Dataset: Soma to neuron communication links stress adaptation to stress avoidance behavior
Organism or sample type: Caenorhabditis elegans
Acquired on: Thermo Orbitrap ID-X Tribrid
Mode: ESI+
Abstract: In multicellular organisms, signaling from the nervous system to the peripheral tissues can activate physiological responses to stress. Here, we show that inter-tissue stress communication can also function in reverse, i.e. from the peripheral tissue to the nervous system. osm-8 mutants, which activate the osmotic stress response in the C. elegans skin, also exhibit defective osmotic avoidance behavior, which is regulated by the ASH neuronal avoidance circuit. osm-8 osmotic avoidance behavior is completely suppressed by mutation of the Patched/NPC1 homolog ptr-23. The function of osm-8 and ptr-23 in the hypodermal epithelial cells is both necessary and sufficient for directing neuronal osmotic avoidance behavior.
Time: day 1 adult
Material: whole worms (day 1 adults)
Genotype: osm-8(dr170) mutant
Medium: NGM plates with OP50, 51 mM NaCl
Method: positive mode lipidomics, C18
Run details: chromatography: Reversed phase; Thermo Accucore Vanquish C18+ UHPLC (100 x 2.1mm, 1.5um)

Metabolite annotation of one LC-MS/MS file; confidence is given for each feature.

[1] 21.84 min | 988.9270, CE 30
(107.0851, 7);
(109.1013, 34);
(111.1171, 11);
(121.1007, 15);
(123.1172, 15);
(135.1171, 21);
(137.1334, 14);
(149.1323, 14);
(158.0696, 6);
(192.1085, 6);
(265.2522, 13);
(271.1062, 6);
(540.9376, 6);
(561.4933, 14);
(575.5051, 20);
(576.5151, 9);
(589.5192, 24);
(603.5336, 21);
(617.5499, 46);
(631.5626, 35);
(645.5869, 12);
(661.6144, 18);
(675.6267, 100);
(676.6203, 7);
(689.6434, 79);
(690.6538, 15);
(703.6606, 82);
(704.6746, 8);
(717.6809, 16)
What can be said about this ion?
Assigned ions: 703.6606 C46H87O4+, 689.6434 C45H85O4+, 675.6267 C44H83O4+, 617.5499 C40H73O4+. Lipid: TG 60:2 (C63H118O6, [M+NH4]+).

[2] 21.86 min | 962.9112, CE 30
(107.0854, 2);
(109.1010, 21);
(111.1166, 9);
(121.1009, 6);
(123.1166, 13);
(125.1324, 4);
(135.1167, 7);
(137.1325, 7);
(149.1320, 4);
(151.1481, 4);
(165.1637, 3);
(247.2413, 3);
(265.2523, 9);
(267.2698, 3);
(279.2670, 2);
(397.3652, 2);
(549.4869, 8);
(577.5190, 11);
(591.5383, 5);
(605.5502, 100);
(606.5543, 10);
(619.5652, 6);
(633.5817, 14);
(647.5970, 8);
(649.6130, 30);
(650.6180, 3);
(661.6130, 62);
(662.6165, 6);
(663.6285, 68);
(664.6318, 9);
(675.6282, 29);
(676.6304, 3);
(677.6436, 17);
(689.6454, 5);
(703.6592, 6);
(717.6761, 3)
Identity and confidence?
Fragment formulas: 663.6285 C43H83O4+, 605.5502 C39H73O4+. [M+NH4]+ of TG 58:1, C61H116O6 (rule-based lipid annotation).

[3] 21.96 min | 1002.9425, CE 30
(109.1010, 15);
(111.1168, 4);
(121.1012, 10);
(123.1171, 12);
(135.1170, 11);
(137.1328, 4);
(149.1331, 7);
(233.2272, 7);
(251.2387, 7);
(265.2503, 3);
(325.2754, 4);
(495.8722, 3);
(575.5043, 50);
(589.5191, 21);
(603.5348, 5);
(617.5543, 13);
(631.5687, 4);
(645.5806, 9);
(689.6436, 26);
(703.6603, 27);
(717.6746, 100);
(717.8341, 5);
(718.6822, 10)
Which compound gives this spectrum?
triacylglycerol; TG 61:2; C64H120O6; [M+NH4]+.

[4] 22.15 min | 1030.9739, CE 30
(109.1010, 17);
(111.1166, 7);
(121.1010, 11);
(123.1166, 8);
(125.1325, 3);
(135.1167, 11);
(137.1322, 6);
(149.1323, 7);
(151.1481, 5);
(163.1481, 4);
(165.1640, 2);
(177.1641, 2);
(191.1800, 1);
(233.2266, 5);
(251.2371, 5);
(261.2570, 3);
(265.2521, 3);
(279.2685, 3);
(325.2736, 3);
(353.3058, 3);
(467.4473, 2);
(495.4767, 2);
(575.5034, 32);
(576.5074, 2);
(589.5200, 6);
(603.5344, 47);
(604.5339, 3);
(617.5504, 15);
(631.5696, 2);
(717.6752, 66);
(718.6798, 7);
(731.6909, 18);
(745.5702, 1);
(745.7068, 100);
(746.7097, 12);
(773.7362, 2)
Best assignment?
Peaks explained: 745.7068 C49H93O4+, 717.6752 C47H89O4+. C66H128NO6+; most likely C66H124O6 as [M+NH4]+. No structure assigned. Class: Glycerolipids.

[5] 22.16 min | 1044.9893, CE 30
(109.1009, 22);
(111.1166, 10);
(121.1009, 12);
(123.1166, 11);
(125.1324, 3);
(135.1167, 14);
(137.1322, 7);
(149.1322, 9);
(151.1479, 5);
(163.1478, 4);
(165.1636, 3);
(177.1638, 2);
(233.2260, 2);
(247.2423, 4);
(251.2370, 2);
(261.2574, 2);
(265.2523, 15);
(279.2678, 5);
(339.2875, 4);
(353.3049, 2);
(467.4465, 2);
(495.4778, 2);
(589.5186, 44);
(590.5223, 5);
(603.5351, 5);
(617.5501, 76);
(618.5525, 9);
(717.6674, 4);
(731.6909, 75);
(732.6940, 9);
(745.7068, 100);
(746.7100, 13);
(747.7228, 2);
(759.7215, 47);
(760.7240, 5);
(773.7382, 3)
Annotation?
Peaks explained: 745.7068 C49H93O4+, 731.6909 C48H91O4+, 617.5501 C40H73O4+. C67H130NO6+; most likely C67H126O6 as [M+NH4]+. No structure assigned. Class: Glycerolipids.

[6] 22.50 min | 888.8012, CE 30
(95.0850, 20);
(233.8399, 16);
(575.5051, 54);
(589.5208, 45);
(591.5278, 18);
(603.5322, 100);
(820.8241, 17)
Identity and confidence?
[M+NH4]+ of TG 53:3, C56H102O6 (rule-based lipid annotation).

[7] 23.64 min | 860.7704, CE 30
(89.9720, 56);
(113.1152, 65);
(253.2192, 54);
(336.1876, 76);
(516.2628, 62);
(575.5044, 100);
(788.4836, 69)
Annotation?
Lipid: TG 51:3 (C54H98O6, [M+NH4]+).

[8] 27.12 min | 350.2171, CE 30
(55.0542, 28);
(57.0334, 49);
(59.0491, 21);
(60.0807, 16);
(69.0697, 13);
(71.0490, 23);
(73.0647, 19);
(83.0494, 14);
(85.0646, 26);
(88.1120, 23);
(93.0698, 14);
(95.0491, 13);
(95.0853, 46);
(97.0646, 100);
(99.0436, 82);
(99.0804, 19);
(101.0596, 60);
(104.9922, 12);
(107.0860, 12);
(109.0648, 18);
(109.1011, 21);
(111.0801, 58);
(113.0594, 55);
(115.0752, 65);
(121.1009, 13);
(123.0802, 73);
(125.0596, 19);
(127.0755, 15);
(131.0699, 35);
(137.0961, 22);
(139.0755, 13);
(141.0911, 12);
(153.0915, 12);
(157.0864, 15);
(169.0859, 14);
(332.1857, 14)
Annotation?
Assigned ions: 99.0436 C5H7O2+, 97.0646 C6H9O+. The ion is C16H32NO7+.

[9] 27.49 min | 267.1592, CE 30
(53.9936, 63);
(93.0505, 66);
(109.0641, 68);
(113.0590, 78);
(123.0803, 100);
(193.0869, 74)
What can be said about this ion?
The ion is C15H23O4+.

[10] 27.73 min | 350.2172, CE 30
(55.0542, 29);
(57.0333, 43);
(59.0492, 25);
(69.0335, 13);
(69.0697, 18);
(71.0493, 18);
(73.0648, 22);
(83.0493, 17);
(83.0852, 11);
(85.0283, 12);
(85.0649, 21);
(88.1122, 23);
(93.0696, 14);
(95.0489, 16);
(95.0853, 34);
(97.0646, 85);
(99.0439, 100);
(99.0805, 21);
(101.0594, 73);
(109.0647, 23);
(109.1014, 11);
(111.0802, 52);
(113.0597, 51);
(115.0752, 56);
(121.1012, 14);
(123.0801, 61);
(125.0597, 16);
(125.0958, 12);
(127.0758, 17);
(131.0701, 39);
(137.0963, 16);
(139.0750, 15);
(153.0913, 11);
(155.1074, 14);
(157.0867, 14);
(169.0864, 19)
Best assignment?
Main product ions: 123.0801 C8H11O+, 115.0752 C6H11O2+, 111.0802 C7H11O+, 101.0594 C5H9O2+, 99.0439 C5H7O2+, 97.0646 C6H9O+. The ion is C16H32NO7+.

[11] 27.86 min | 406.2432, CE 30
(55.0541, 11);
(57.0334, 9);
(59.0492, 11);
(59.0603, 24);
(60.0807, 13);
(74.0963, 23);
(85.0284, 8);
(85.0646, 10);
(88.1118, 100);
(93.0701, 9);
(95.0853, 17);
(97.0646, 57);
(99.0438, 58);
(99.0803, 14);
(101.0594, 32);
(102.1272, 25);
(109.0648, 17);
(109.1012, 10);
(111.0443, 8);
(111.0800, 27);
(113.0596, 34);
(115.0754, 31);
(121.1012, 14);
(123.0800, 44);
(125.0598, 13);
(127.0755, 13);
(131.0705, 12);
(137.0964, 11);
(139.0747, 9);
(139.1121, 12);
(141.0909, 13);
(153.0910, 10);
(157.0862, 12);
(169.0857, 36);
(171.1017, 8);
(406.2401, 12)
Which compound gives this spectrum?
Fragments: 99.0438 C5H7O2+, 97.0646 C6H9O+. Best ion formula, uncertain: C19H36NO8+.

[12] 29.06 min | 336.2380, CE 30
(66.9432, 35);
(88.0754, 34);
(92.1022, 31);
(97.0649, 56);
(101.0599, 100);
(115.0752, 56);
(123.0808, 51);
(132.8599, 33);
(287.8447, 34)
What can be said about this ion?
Main product ions: 115.0752 C6H11O2+, 101.0599 C5H9O2+, 97.0649 C6H9O+. The ion is C16H34NO6+.

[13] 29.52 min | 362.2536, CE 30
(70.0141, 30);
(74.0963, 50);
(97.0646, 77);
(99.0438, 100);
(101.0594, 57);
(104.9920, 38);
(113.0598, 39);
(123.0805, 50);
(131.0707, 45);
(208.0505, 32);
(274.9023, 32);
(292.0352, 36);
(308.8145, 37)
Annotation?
Fragment formulas: 131.0707 C6H11O3+, 123.0805 C8H11O+, 101.0594 C5H9O2+, 99.0438 C5H7O2+, 97.0646 C6H9O+, 74.0963 C4H12N+. The ion is C18H36NO6+.

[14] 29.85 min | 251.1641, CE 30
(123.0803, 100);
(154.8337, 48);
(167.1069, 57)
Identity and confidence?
The ion is C15H23O3+.
